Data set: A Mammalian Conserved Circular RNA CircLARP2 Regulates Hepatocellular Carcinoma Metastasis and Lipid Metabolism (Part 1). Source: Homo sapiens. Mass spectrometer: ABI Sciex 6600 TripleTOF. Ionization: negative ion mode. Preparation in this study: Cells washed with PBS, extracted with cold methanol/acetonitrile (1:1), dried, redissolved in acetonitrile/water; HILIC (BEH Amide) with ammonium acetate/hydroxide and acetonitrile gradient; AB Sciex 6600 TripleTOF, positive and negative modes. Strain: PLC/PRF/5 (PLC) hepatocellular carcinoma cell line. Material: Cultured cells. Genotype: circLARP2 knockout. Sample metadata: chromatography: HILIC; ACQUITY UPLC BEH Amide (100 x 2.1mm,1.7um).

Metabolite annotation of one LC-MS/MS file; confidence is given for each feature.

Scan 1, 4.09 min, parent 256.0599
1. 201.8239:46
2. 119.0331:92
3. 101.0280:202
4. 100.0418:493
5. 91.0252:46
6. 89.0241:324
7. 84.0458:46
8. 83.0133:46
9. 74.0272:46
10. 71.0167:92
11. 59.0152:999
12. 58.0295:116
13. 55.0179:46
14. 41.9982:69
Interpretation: Ion C8H15ClNO6-, likely [M+Cl]- of C8H15NO6; structure open. Class: Organooxygen compounds.
Peak formulas, by exact mass: 41.9982 = CNO-; 55.0179 = C3H3O-; 58.0295 = C2H4NO-; 59.0152 = C2H3O2-; 83.0133 = C4H3O2-; 84.0458 = C4H6NO-; 89.0241 = C3H5O3-; 100.0418 = C4H6NO2-; 119.0331 = C4H7O4-

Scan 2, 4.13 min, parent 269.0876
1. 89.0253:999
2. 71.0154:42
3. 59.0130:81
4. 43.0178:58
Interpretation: Ion formula C9H17O9-; adduct and structure open.
Peak formulas, by exact mass: 43.0178 = C2H3O-; 59.0130 = C2H3O2-; 71.0154 = C3H3O2-; 89.0253 = C3H5O3-

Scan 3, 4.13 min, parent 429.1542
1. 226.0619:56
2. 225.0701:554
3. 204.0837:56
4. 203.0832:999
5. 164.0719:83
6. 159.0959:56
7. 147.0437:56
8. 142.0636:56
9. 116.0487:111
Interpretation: C11H12N2O2, seen as [2M+Na-2H]-. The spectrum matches Tryptophan, NC(Cc1c[nH]c2ccccc12)C(=O)O (MSI level 2). A positional isomer or stereoisomer could give the same spectrum.

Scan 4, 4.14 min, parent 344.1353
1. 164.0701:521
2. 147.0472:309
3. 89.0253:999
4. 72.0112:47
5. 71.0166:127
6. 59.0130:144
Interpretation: Ion formula C15H22NO8-; adduct and structure open.
Chance of each structure for C15H23NO8 [M-H]-: NC(Cc1ccccc1)C(=O)OC(O)C(O)C(O)C(O)C(O)CO: 34%; O=C(O)C(Cc1ccccc1)NC(O)C(O)C(O)C(O)C(O)CO: 8%; something else: 58%
Peak formulas, by exact mass: 59.0130 = C2H3O2-; 89.0253 = C3H5O3-; 164.0701 = C9H10NO2-

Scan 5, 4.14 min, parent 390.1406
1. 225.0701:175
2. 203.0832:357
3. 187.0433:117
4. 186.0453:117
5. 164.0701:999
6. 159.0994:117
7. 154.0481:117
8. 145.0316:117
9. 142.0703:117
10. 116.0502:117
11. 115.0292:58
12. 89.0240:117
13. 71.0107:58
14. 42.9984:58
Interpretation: Ion formula C16H24NO10-; adduct and structure open. Another ion of the same compound would help confirm this.
Peak formulas, by exact mass: 89.0240 = C3H5O3-; 116.0502 = C8H6N-; 164.0701 = C9H10NO2-

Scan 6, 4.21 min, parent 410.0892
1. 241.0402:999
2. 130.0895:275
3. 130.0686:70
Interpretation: No annotation.

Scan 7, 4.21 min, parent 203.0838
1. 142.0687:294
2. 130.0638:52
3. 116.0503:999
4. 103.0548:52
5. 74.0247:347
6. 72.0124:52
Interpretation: Level 2: Tryptophan | C11H12N2O2 | [M-H]- | NC(Cc1c[nH]c2ccccc12)C(=O)O. Class: Indoles and derivatives.
Peak formulas, by exact mass: 74.0247 = C2H4NO2- glycinate; 116.0503 = C8H6N-

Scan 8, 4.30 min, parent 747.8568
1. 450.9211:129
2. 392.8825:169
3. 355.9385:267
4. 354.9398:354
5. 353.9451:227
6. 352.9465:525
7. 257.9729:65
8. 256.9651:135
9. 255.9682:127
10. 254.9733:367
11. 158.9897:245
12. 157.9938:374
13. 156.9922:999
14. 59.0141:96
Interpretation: No confident match or formula.

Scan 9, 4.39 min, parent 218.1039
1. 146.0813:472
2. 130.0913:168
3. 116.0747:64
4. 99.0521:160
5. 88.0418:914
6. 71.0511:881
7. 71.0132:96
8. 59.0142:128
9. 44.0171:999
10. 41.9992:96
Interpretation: [M-H]-, C9H17NO5, CC(C)(CO)C(O)C(=O)NCCC(=O)O, pantothenic acid [level 2]. Class: Organic oxygen compounds / Organooxygen compounds.
Peak formulas, by exact mass: 41.9992 = CNO- cyanate; 59.0142 = C2H3O2- acetate or sugar cross-ring ion; 71.0132 = C3H3O2-; 71.0511 = C4H7O-; 88.0418 = C3H6NO2-; 146.0813 = C6H12NO3-

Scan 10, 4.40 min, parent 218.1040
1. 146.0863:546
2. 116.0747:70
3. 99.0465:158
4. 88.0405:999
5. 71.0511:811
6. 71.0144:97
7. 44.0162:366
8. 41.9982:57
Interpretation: C9H17NO5, seen as [M-H]-. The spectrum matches pantothenic acid, OC(C(=O)NCCC(=O)O)C(C)(C)CO (MSI level 2). No standard was run, so an isomer is possible. (Organic oxygen compounds / Organooxygen compounds).
Peak formulas, by exact mass: 41.9982 = CNO- cyanate; 71.0144 = C3H3O2-; 71.0511 = C4H7O-; 88.0405 = C3H6NO2-; 99.0465 = C5H7O2-

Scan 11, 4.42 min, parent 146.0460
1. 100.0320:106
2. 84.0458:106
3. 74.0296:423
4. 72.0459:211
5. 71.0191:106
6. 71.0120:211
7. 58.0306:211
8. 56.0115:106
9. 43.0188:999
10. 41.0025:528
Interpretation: Ion formula C5H8NO4-; adduct and structure open. May be an in-source fragment.
Peak formulas, by exact mass: 41.0025 = C2HO-; 43.0188 = C2H3O-; 58.0306 = C2H4NO-; 72.0459 = C3H6NO-; 84.0458 = C4H6NO-

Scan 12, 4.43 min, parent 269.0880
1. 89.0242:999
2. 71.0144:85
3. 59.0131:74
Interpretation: Ion formula C9H17O9-; adduct and structure open.
Peak formulas, by exact mass: 59.0131 = C2H3O2-; 71.0144 = C3H3O2-; 89.0242 = C3H5O3-

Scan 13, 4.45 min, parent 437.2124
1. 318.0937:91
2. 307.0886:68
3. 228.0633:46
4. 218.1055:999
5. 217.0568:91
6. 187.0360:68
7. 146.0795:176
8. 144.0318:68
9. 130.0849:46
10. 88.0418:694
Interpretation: [2M-H]- of C9H17NO5: pantothenic acid, CC(C)(CO)C(O)C(=O)NCCC(=O)O. Class: Organooxygen compounds. Another ion of the same compound would help confirm this.
Peak formulas, by exact mass: 88.0418 = C3H6NO2-; 187.0360 = C6H7N2O5-; 217.0568 = C5H13O9-

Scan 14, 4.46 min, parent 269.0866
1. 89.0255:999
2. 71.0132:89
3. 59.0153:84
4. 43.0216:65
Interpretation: Ion formula C9H17O9-; adduct and structure open.
Chance of each structure: [(2S,3S,4R)-2,3,4,5-tetrahydroxypentyl] 2-hydroxypropanoate, CC(O)C(=O)OCC(O)C(O)C(O)CO as [M+HCOO]-: 16%; CC(O)C(=O)OC(O)C(O)C(O)C(O)C(O)CO as [M-H]-: 9%; something else: 75%
Peak formulas, by exact mass: 59.0153 = C2H3O2-; 71.0132 = C3H3O2-; 89.0255 = C3H5O3-

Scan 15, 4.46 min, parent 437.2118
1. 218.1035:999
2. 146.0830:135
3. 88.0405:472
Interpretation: Ion formula C18H33N2O10-; adduct and structure open. Class: Organooxygen compounds.
Peak formulas, by exact mass: 88.0405 = C3H6NO2-; 146.0830 = C6H12NO3-; 218.1035 = C9H16NO5-

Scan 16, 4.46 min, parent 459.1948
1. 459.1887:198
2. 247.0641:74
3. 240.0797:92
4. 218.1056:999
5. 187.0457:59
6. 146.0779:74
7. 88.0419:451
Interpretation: Ion formula C18H32N2NaO10-; adduct and structure open. Another ion of the same compound would help confirm this.
Peak formulas, by exact mass: 88.0419 = C3H6NO2-; 187.0457 = C4H11O8-

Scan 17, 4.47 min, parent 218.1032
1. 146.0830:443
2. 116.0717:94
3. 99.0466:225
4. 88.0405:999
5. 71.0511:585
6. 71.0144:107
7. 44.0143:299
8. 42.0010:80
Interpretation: C9H17NO5, seen as [M-H]-. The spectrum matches pantothenic acid, CC(C)(CO)C(O)C(=O)NCCC(=O)O (MSI level 2). Stereochemistry is not determined. Class: Organic oxygen compounds > Organooxygen compounds. Co-elutes with 16, which gives this ion as a fragment: possibly formed in the source.
Peak formulas, by exact mass: 44.0143 = CH2NO-; 71.0144 = C3H3O2-; 71.0511 = C4H7O-; 88.0405 = C3H6NO2-; 99.0466 = C5H7O2-; 116.0717 = C5H10NO2-; 146.0830 = C6H12NO3-

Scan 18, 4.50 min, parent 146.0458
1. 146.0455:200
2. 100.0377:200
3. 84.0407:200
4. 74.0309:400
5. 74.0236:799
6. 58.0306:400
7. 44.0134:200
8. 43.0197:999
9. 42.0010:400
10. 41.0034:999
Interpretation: Ion formula C5H8NO4-; adduct and structure open. Class: Carboxylic acids and derivatives. May be an in-source fragment.
Peak formulas, by exact mass: 41.0034 = C2HO-; 43.0197 = C2H3O-; 44.0134 = CH2NO-; 58.0306 = C2H4NO-; 74.0236 = C2H4NO2-; 146.0455 = C5H8NO4- (precursor)

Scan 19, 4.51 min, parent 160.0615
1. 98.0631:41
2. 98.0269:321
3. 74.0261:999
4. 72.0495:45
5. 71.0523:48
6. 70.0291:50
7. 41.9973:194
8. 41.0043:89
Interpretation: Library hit: C(=O)(O)C(NC(C)=O)C(C)O; C6H11NO4; [M-H]-.
Peak formulas, by exact mass: 41.0043 = C2HO-; 41.9973 = CNO- cyanate; 70.0291 = C3H4NO-; 74.0261 = C2H4NO2- glycinate

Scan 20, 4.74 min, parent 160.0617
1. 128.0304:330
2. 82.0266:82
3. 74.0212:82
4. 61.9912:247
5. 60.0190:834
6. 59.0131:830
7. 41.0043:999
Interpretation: Ion formula C6H10NO4-; adduct and structure open.
Peak formulas, by exact mass: 41.0043 = C2HO-; 59.0131 = C2H3O2-

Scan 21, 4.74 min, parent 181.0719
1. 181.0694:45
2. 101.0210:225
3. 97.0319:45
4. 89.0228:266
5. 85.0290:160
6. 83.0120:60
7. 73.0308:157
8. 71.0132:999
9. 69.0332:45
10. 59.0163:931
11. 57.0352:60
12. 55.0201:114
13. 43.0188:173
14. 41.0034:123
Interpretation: Formula C6H14O6, ion [M-H]-. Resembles Mannitol (OCC(O)C(O)C(O)C(O)CO) but not peak for peak; possibly an isomer. Stereochemistry is not determined. Compound class: Organic oxygen compounds / Organooxygen compounds.
Peak formulas, by exact mass: 55.0201 = C3H3O-; 57.0352 = C3H5O-; 69.0332 = C4H5O-; 71.0132 = C3H3O2-; 73.0308 = C3H5O2-; 83.0120 = C4H3O2-; 85.0290 = C4H5O2-; 89.0228 = C3H5O3-; 181.0694 = C6H13O6- (precursor)

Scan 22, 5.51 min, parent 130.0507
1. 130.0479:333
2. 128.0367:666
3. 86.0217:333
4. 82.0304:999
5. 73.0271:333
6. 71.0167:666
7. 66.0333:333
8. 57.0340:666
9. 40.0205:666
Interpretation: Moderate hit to 4-hydroxyproline, O=C(O)C1CC(O)CN1; C5H9NO3 as [M-H]-. The formula is firmer than the structure.
Peak formulas, by exact mass: 57.0340 = C3H5O-; 66.0333 = C4H4N-; 82.0304 = C4H4NO-

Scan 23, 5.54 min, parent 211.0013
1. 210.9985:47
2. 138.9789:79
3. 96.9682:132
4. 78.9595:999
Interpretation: Ion C5H8O7P-, likely [M-H]- of C5H9O7P; structure open.
Peak formulas, by exact mass: 78.9595 = O3P-; 96.9682 = H2O4P-; 138.9789 = C2H4O5P-

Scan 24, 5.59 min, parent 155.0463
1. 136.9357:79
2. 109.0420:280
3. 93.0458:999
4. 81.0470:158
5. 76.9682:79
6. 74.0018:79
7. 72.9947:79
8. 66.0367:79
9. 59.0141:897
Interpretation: Ion formula C6H7N2O3-; adduct and structure open.
Peak formulas, by exact mass: 59.0141 = C2H3O2-; 72.9947 = C2HO3-; 81.0470 = C4H5N2-; 93.0458 = C5H5N2-; 109.0420 = C5H5N2O-

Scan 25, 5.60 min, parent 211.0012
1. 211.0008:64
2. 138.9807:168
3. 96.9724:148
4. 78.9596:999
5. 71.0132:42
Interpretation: Ion C5H8O7P-, likely [M-H]- of C5H9O7P; structure open.
Peak formulas, by exact mass: 71.0132 = C3H3O2-; 78.9596 = O3P-; 138.9807 = C2H4O5P-; 211.0008 = C5H8O7P- (precursor)

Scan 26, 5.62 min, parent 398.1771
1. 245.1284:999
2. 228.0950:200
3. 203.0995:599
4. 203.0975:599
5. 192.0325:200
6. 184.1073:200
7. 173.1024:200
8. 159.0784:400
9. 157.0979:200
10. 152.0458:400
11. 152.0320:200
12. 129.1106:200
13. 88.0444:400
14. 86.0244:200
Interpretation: Unknown.

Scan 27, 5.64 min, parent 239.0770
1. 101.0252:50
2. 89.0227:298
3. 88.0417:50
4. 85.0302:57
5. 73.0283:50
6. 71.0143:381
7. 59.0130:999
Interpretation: Ion formula C8H15O8-; adduct and structure open.
Chance of each structure for C8H16O8 [M-H]-: 2-(2,2-dihydroxyethoxy)-6-(hydroxymethyl)oxane-3,4,5-triol, OCC1OC(OCC(O)O)C(O)C(O)C1O: 11%; glycero-galacto-Octulose, OCC(O)C1OC(O)(CO)C(O)C(O)C1O: 6%; 2-(1,2-dihydroxyethoxy)-6-(hydroxymethyl)oxane-3,4,5-triol, OCC(O)OC1OC(CO)C(O)C(O)C1O: 5%; 6-(1,2,3-trihydroxypropyl)oxane-2,3,4,5-tetrol, OCC(O)C(O)C1OC(O)C(O)C(O)C1O: 4%; something else: 74%
Peak formulas, by exact mass: 59.0130 = C2H3O2-; 71.0143 = C3H3O2-; 73.0283 = C3H5O2-; 85.0302 = C4H5O2-; 89.0227 = C3H5O3-; 101.0252 = C4H5O3-

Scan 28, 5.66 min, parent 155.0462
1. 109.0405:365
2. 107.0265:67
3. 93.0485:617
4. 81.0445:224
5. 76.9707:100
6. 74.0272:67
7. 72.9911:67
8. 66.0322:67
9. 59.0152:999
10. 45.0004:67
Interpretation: Ion formula C6H7N2O3-; adduct and structure open. Class: Azoles.
Peak formulas, by exact mass: 59.0152 = C2H3O2-; 81.0445 = C4H5N2-; 107.0265 = C5H3N2O-; 109.0405 = C5H5N2O-

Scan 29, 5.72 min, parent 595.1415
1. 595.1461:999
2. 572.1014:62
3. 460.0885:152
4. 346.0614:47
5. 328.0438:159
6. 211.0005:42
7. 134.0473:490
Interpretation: Ion formula C20H24N10O10P-; adduct and structure open. Class: Purine nucleotides.

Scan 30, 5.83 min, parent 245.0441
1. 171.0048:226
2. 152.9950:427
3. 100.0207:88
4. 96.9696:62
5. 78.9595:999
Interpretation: Ion formula C6H14O8P-; adduct and structure open.
Peak formulas, by exact mass: 78.9595 = O3P-; 96.9696 = H2O4P-; 152.9950 = C3H6O5P-; 171.0048 = C3H8O6P-

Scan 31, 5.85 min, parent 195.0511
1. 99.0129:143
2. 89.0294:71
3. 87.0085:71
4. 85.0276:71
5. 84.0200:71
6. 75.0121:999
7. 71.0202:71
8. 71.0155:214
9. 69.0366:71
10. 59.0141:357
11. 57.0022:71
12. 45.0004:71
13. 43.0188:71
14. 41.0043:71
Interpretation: Tentative: Gluconic acid (C6H12O7, [M-H]-), O=C(O)C(O)C(O)C(O)C(O)CO, or a close isomer.
Peak formulas, by exact mass: 43.0188 = C2H3O-; 59.0141 = C2H3O2-; 71.0155 = C3H3O2-; 87.0085 = C3H3O3-

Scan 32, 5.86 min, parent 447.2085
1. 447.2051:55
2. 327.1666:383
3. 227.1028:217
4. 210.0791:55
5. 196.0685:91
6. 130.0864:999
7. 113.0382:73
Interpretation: Ion C18H31N4O9-, likely [M-H]- of C18H32N4O9; structure open.
Chance of each structure for C18H32N4O9 [M-H]-: CC(=O)NC1C(NC(=O)CC(N)C(=O)NC(CC(C)C)C(=O)O)OC(CO)C(O)C1O (in silico): 9%; CCC(C)C(NC(=O)C(N)CC(=O)NC1OC(CO)C(O)C(O)C1NC(C)=O)C(=O)O (in silico): 4%; something else: 87%
Peak formulas, by exact mass: 113.0382 = C9H5-; 130.0864 = C6H12NO2-; 227.1028 = C10H15N2O4-; 447.2051 = C18H31N4O9- (precursor)

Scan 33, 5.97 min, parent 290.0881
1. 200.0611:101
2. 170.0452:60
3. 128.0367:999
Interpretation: Ion C11H16NO8-, likely [M-H]- of C11H17NO8; structure open.
Chance of each structure for C11H17NO8 [M-H]-: N-Fructosyl pyroglutamate, O=C(O)C1CCC(=O)N1CC1(O)OC(CO)C(O)C1O: 30%; O=C(O)C1CCC(=O)N1CC1(O)OCC(O)C(O)C1O: 17%; O=C(CN1C(=O)CCC1C(=O)O)C(O)C(O)C(O)CO: 5%; something else: 48%
Peak formulas, by exact mass: 128.0367 = C5H6NO3-; 170.0452 = C7H8NO4-
